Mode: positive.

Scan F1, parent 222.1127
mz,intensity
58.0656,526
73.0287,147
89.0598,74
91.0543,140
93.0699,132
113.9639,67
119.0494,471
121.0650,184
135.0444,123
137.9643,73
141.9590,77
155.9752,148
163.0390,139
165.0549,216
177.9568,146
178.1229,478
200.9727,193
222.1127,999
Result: Ion formula C12H16NO3+; adduct and structure open. (p = 1.00). Observed at 3 s.
Peak assignments: m/z 58.0656 C3H8N+; m/z 73.0287 C3H5O2+; m/z 91.0543 C7H7+; m/z 93.0699 C7H9+; m/z 119.0494 C8H7O+; m/z 121.0650 C8H9O+; m/z 135.0444 C8H7O2+ loss of C4H9NO; m/z 163.0390 C9H7O3+ loss of C3H9N; m/z 165.0549 C9H9O3+ loss of C3H7N; m/z 178.1229 C11H16NO+ loss of CO2; m/z 222.1127 C12H16NO3+ (precursor)

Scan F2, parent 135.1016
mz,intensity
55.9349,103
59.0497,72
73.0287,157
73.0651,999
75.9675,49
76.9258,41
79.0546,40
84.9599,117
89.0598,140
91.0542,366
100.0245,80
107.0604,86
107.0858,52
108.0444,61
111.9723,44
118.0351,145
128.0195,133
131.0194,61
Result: C6H15O3+; most likely C6H14O3 as [M+H]+. No structure assigned. Likely class: Organooxygen compounds. (p = 0.94). Observed at 12 s.
Chance of each structure for C6H14O3 [M+H]+: 2-(2-Ethoxyethoxy)ethanol, CCOCCOCCO: 0.44; not listed: 0.56
Peak assignments: m/z 59.0497 C3H7O+ loss of C3H8O2; m/z 73.0287 C3H5O2+ loss of C3H10O; m/z 73.0651 C4H9O+ loss of C2H6O2; m/z 89.0598 C4H9O2+ loss of C2H6O

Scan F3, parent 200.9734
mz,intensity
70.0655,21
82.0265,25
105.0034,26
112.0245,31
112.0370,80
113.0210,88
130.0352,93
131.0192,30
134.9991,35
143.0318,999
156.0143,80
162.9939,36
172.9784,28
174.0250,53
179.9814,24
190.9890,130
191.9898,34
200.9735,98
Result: No annotation. Observed at 13 s.

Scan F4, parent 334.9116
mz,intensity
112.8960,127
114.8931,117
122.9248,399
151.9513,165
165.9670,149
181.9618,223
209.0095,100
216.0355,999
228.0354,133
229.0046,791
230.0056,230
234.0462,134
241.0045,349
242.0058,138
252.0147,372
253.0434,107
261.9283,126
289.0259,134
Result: Unassigned. Observed at 14 s.

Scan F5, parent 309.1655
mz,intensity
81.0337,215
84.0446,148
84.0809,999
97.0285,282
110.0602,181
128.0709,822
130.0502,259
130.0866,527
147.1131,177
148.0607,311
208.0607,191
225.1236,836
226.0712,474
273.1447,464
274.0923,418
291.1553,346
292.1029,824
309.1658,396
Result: C12H25N2O7+; most likely C12H24N2O7 as [M+H]+. No structure assigned. Likely class: Carboxylic acids and derivatives. (p = 0.98). Observed at 15 s.
Chance of each structure for C12H24N2O7 [M+H]+: fructosyl-lysine, NC(CCCCNCC(=O)C(O)C(O)C(O)CO)C(=O)O: 0.37; NC(CCCCNCC1(O)OCC(O)C(O)C1O)C(=O)O: 0.08; NCCCCC(NCC(=O)C(O)C(O)C(O)CO)C(=O)O: 0.05; e-Fructoselysine, NC(CCCCNCC1(O)OC(CO)C(O)C1O)C(=O)O: 0.05; NCCCCC(NCC1(O)OC(CO)C(O)C1O)C(=O)O: 0.04; not listed: 0.41
Peak assignments: m/z 81.0337 C5H5O+; m/z 84.0446 C4H6NO+; m/z 84.0809 C5H10N+; m/z 97.0285 C5H5O2+; m/z 110.0602 C6H8NO+; m/z 128.0709 C6H10NO2+; m/z 130.0502 C5H8NO3+; m/z 130.0866 C6H12NO2+; m/z 147.1131 C6H15N2O2+; m/z 148.0607 C5H10NO4+; m/z 225.1236 C11H17N2O3+ loss of CH8O4; m/z 273.1447 C12H21N2O5+ loss of 2 H2O; m/z 291.1553 C12H23N2O6+ loss of H2O; m/z 309.1658 C12H25N2O7+ (precursor)

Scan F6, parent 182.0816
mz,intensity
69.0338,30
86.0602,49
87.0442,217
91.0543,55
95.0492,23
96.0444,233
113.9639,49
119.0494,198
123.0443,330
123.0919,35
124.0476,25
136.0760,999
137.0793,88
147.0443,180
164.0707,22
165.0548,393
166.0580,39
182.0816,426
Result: [M+H]+ of C9H11NO3. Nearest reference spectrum Tyrosine, NC(Cc1ccc(O)cc1)C(=O)O; the fit is partial, so an isomer is as likely. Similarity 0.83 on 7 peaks. Observed at 17 s.
Peak assignments: m/z 91.0543 C7H7+ loss of C2H5NO3; m/z 95.0492 C6H7O+ loss of C3H5NO2; m/z 119.0494 C8H7O+ loss of CH5NO2; m/z 123.0443 C7H7O2+ loss of C2H5NO; m/z 136.0760 C8H10NO+ loss of CH2O2; m/z 147.0443 C9H7O2+ loss of H2O + NH3; m/z 165.0548 C9H9O3+ loss of NH3; m/z 182.0816 C9H12NO3+ (precursor)

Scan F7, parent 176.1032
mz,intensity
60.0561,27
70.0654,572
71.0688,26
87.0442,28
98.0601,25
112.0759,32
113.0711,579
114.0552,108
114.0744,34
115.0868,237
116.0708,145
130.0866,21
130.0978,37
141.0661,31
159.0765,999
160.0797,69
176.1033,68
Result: Level 2: Citrulline | C6H13N3O3 | [M+H]+ | NC(=O)NCCCC(N)C(=O)O. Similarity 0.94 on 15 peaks. Observed at 17 s.
Peak assignments: m/z 70.0654 C4H8N+; m/z 113.0711 C5H9N2O+ loss of CH5NO2; m/z 114.0552 C5H8NO2+ loss of CH6N2O; m/z 115.0868 C5H11N2O+ loss of CH3NO2; m/z 116.0708 C5H10NO2+ loss of CH4N2O; m/z 130.0978 C5H12N3O+ loss of CH2O2; m/z 141.0661 C6H9N2O2+ loss of H2O + NH3; m/z 159.0765 C6H11N2O3+ loss of NH3; m/z 176.1033 C6H14N3O3+ (precursor)

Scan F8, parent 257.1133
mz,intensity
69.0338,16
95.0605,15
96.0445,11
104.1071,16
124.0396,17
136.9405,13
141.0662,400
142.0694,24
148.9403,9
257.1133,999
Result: C11H17N2O5+; most likely C11H16N2O5 as [M+H]+. No structure assigned. Likely class: Pyrimidine nucleosides. (p = 0.99). Observed at 18 s.
Chance of each structure for C11H16N2O5 [M+H]+: edoxudine, CCc1cn(C2CC(O)C(CO)O2)c(=O)[nH]c1=O: 0.27; not listed: 0.73
Peak assignments: m/z 124.0396 C6H6NO2+; m/z 141.0662 C6H9N2O2+; m/z 257.1133 C11H17N2O5+ (precursor)

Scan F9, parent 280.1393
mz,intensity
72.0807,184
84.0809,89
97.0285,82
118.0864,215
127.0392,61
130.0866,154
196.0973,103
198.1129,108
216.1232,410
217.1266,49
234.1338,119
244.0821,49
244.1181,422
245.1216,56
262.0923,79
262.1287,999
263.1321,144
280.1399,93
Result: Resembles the [M+H]+ spectrum of a known compound (CC(C)CC(NC(C=O)C(O)C(O)C(O)CO)C(=O)O, m/z 294.1547); the precursor differs by -CH2. Ion C11H22NO7+, neutral C11H21NO7. Treat the relationship as a lead only. Observed at 18 s.
Peak assignments: m/z 72.0807 C4H10N+; m/z 97.0285 C5H5O2+; m/z 118.0864 C5H12NO2+; m/z 127.0392 C6H7O3+; m/z 196.0973 C10H14NO3+ loss of CH8O4; m/z 198.1129 C10H16NO3+ loss of CH6O4; m/z 216.1232 C10H18NO4+ loss of CH2O2 + H2O; m/z 234.1338 C10H20NO5+ loss of CH2O2; m/z 244.1181 C11H18NO5+ loss of 2 H2O; m/z 262.1287 C11H20NO6+ loss of H2O; m/z 280.1399 C11H22NO7+ (precursor)

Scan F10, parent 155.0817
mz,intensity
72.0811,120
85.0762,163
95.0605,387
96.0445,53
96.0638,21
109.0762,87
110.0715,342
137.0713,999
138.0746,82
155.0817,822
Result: C7H11N2O2+; most likely C7H10N2O2 as [M+H]+. No structure assigned. (p = 0.98). Observed at 18 s.
Chance of each structure for C7H10N2O2 [M+H]+: 3-(1-methylimidazol-4-yl)propanoic acid, Cn1cnc(CCC(=O)O)c1: 0.13; not listed: 0.87
Peak assignments: m/z 72.0811 C4H10N+ loss of C3HNO2; m/z 85.0762 C4H9N2+ loss of C3H2O2; m/z 95.0605 C5H7N2+ loss of C2H4O2; m/z 96.0445 C5H6NO+ loss of C2H5NO; m/z 109.0762 C6H9N2+ loss of CH2O2; m/z 137.0713 C7H9N2O+ loss of H2O; m/z 155.0817 C7H11N2O2+ (precursor)

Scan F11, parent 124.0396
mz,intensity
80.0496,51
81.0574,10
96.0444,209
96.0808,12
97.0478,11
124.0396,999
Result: C6H6NO2+; most likely C6H5NO2 as [M+H]+. No structure assigned. Likely class: Pyridines and derivatives. (p = 0.98). Observed at 19 s.
Chance of each structure for C6H5NO2 [M+H]+: nicotinic acid, O=C(O)c1cccnc1: 0.48; Isonicotinic acid, O=C(O)c1ccncc1: 0.14; not listed: 0.38
Peak assignments: m/z 80.0496 C5H6N+ loss of CO2; m/z 96.0444 C5H6NO+ loss of CO; m/z 124.0396 C6H6NO2+ (precursor)

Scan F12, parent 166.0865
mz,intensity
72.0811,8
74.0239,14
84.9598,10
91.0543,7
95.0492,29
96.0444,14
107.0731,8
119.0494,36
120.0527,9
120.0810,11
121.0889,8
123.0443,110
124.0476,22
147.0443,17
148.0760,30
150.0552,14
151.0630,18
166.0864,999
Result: C9H12NO2+; most likely C9H11NO2 as [M+H]+. No structure assigned. (p = 0.81). Observed at 20 s.
Peak assignments: m/z 74.0239 C2H4NO2+ loss of C7H8; m/z 91.0543 C7H7+ loss of C2H5NO2; m/z 95.0492 C6H7O+ loss of C3H5NO; m/z 96.0444 C5H6NO+ loss of C4H6O; m/z 119.0494 C8H7O+ loss of CH5NO; m/z 120.0810 C8H10N+ loss of CH2O2; m/z 123.0443 C7H7O2+ loss of C2H5N; m/z 148.0760 C9H10NO+ loss of H2O; m/z 150.0552 C8H8NO2+ loss of CH4; m/z 151.0630 C8H9NO2+•; m/z 166.0864 C9H12NO2+ (precursor)

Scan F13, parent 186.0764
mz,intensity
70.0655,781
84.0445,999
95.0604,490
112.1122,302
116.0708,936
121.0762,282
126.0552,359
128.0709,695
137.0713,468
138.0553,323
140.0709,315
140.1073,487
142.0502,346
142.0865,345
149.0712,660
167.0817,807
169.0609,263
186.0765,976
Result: Ion formula C8H12NO4+; adduct and structure open. (p = 0.90). Observed at 21 s.
Peak assignments: m/z 70.0655 C4H8N+; m/z 84.0445 C4H6NO+; m/z 116.0708 C5H10NO2+ loss of C3H2O2; m/z 126.0552 C6H8NO2+ loss of C2H4O2; m/z 128.0709 C6H10NO2+ loss of C2H2O2; m/z 138.0553 C7H8NO2+ loss of CH4O2; m/z 140.0709 C7H10NO2+ loss of CH2O2; m/z 142.0502 C6H8NO3+ loss of C2H4O; m/z 142.0865 C7H12NO2+ loss of CO2; m/z 186.0765 C8H12NO4+ (precursor)

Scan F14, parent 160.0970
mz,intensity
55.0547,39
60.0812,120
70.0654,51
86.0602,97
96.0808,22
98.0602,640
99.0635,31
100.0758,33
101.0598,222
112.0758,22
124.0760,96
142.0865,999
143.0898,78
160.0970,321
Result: Ion formula C7H14NO3+; adduct and structure open. Likely class: Pyrrolidines. (p = 1.00). Observed at 23 s.
Peak assignments: m/z 60.0812 C3H10N+; m/z 70.0654 C4H8N+ loss of C3H6O3; m/z 86.0602 C4H8NO+ loss of C3H6O2; m/z 98.0602 C5H8NO+ loss of C2H6O2; m/z 101.0598 C5H9O2+ loss of C2H5NO; m/z 124.0760 C7H10NO+ loss of 2 H2O; m/z 142.0865 C7H12NO2+ loss of H2O; m/z 160.0970 C7H14NO3+ (precursor)

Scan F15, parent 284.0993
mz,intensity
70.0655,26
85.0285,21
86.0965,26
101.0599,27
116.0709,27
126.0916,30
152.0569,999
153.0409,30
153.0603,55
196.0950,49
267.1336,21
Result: C10H14N5O5+; most likely C10H13N5O5 as [M+H]+. No structure assigned. (p = 0.92). Observed at 23 s.
Chance of each structure for C10H13N5O5 [M+H]+: Guanosine, Nc1nc2c(ncn2C2OC(CO)C(O)C2O)c(=O)[nH]1: 0.13; Nc1c2ncn(C3OC(CO)C(O)C3O)c2nc[n+]1[O-]: 0.05; not listed: 0.82
Peak assignments: m/z 152.0569 C5H6N5O+

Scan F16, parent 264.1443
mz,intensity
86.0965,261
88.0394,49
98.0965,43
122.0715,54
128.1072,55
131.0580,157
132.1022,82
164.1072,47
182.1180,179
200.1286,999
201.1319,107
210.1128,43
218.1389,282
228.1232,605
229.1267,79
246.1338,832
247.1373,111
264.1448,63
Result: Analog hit: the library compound | CC(C)CC(NC(C=O)C(O)C(O)C(O)CO)C(=O)O | [M+H]+ | delta -30.0106 | -CH2O. That gives C11H21NO6 ([M+H]+). The formula is firmer than the structure. Observed at 23 s.
Peak assignments: m/z 86.0965 C5H12N+; m/z 88.0394 C3H6NO2+; m/z 98.0965 C6H12N+; m/z 128.1072 C7H14NO+; m/z 132.1022 C6H14NO2+; m/z 164.1072 C10H14NO+; m/z 182.1180 C10H16NO2+ loss of CH6O4; m/z 200.1286 C10H18NO3+ loss of CH2O2 + H2O; m/z 210.1128 C11H16NO3+ loss of 3 H2O; m/z 218.1389 C10H20NO4+ loss of CH2O2; m/z 228.1232 C11H18NO4+ loss of 2 H2O; m/z 246.1338 C11H20NO5+ loss of H2O; m/z 264.1448 C11H22NO6+ (precursor)

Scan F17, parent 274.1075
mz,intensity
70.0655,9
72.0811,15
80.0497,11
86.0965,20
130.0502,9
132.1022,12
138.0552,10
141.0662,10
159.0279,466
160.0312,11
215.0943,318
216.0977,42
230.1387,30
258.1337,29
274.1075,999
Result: No annotation. Observed at 23 s.

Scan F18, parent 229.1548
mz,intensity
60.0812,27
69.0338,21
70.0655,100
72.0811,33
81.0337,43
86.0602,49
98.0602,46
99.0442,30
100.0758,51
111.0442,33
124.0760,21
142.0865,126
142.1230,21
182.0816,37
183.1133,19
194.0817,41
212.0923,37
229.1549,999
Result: Ion formula C11H21N2O3+; adduct and structure open. (p = 0.94). Observed at 24 s.
Peak assignments: m/z 60.0812 C3H10N+; m/z 69.0338 C4H5O+; m/z 70.0655 C4H8N+; m/z 72.0811 C4H10N+; m/z 81.0337 C5H5O+; m/z 86.0602 C4H8NO+; m/z 98.0602 C5H8NO+; m/z 99.0442 C5H7O2+; m/z 100.0758 C5H10NO+; m/z 111.0442 C6H7O2+; m/z 124.0760 C7H10NO+; m/z 142.0865 C7H12NO2+ loss of C4H9NO; m/z 142.1230 C8H16NO+ loss of C3H5NO2; m/z 183.1133 C9H15N2O2+ loss of C2H6O; m/z 229.1549 C11H21N2O3+ (precursor)

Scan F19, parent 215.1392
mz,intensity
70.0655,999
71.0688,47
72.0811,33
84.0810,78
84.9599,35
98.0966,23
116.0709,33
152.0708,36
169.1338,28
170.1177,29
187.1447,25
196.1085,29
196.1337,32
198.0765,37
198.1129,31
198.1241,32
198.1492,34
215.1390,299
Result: C10H19N2O3+; most likely C10H18N2O3 as [M+H]+. No structure assigned. Likely class: Carboxylic acids and derivatives. (p = 0.96). Observed at 24 s.
Chance of each structure for C10H18N2O3 [M+H]+: H-Pro-Val-OH, CC(C)C(NC(=O)C1CCCN1)C(=O)O: 0.16; not listed: 0.84
Peak assignments: m/z 70.0655 C4H8N+; m/z 84.0810 C5H10N+; m/z 215.1390 C10H19N2O3+ (precursor)

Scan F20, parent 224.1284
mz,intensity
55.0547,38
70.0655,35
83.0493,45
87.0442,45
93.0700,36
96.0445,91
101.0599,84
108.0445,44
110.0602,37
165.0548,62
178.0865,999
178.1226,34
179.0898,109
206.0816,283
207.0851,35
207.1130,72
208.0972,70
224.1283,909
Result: Ion formula C12H18NO3+; adduct and structure open. (p = 1.00). Observed at 26 s.
Peak assignments: m/z 83.0493 C5H7O+; m/z 87.0442 C4H7O2+; m/z 96.0445 C5H6NO+; m/z 101.0599 C5H9O2+; m/z 108.0445 C6H6NO+; m/z 165.0548 C9H9O3+ loss of C3H9N; m/z 178.0865 C10H12NO2+ loss of C2H6O; m/z 208.0972 C11H14NO3+ loss of CH4; m/z 224.1283 C12H18NO3+ (precursor)

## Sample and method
Organism: Homo sapiens
Mass spectrometer: Q Exactive
Study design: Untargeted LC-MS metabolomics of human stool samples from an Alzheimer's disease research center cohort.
Sample metadata: material: stool
Dataset: U19 Stanford ADRC Samples
Tags: metabolomics, stool samples
